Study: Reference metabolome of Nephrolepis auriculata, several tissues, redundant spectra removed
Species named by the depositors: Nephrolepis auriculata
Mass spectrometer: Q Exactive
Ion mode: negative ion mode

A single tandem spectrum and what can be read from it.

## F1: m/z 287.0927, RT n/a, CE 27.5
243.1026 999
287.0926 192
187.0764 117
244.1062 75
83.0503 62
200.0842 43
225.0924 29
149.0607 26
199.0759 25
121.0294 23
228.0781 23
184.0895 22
Likely formula C16H16O5 ([M-H]-, ion C16H15O5-). Estimated probability 0.99.
Peak assignments: 287.0926 precursor; 243.1026 C15H15O3- (CO2 lost); 187.0764 C12H11O2-; 83.0503 C5H7O-
